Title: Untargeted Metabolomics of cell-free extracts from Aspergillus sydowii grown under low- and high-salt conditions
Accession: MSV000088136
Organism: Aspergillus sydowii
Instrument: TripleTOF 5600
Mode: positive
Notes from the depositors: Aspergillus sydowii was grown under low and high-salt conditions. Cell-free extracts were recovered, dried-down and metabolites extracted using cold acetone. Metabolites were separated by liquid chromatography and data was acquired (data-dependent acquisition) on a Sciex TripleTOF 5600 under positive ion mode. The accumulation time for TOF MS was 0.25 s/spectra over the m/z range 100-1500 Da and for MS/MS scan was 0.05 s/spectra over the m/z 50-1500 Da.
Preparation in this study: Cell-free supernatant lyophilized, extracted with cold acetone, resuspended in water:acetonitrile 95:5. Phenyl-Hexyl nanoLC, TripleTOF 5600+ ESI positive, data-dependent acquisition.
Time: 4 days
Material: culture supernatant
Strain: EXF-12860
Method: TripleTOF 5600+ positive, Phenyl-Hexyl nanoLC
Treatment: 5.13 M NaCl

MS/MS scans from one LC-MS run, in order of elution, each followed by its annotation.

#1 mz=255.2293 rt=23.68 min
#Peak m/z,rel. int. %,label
219.2104,100.0,C16H27+ (loss of 2 H2O)
255.2295,78.5,precursor
237.2187,74.8,
173.0099,19.8,
135.1156,18.9,C10H15+ (loss of C6H16O2)
153.1267,17.2,C10H17O+ (loss of C6H14O)
149.1311,15.1,
163.1464,11.6,
167.1419,11.3,C11H19O+ (loss of C5H12O)
69.0700,10.5,C5H9+ (loss of C11H22O2)
85.1011,10.3,C6H13+ (loss of C10H18O2)
137.1309,9.5,
83.0846,9.3,C6H11+ (loss of C10H20O2)
181.1560,9.3,
What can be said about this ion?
Ion formula C16H31O2+; adduct and structure open. (p = 1.00)

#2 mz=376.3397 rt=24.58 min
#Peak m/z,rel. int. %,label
341.3030,100.0,C21H41O3+ (loss of H2O + NH3)
267.2687,22.0,C18H35O+ (loss of C3H11NO3)
359.3133,11.1,C21H43O4+ (loss of NH3)
97.1025,3.5,
207.2047,2.0,
95.0861,1.7,
249.2607,1.6,
85.1043,1.5,
57.0697,1.4,
285.2648,1.3,
285.2805,1.3,
123.1220,1.3,
81.0677,1.3,
285.2892,1.2,
What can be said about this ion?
Likely formula C21H42O4 ([M+NH4]+, ion C21H46NO4+). (p = 0.99)

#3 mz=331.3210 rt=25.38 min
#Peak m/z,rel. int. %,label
285.2769,100.0,C18H37O2+ (loss of C2H6O)
313.3090,15.5,C20H41O2+ (loss of H2O)
243.2248,5.1,
113.0553,4.0,
139.1084,3.9,
85.1018,3.4,
229.2185,3.0,
201.1874,2.8,
57.0721,2.7,
69.0687,2.3,
71.0858,1.7,
95.0893,1.5,
313.0309,1.4,
176.9859,1.0,
Best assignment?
Likely formula C20H42O3 ([M+H]+, ion C20H43O3+). (p = 0.97)

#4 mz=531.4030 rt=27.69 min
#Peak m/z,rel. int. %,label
531.3982,100.0,
104.9999,91.4,C3H5O2S+
345.2110,73.9,C18H33O4S+ (loss of C12H26O)
273.1846,29.2,C18H25O2+
345.1959,28.3,
291.2025,17.4,
97.1014,16.2,C7H13+
123.0098,15.9,C3H7O3S+
71.0861,14.4,C5H11+
241.2166,13.9,C15H29O2+
111.1163,12.0,C8H15+
85.1010,11.0,C6H13+
345.2407,10.0,
57.0724,9.5,
What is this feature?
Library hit: CCCCCCCCCCCCOC(=O)CCSCCC(=O)OCCCCCCC(O)CCCCC; C30H58O5S; [M+H]+. Chain, branch and double-bond positions are not determined.
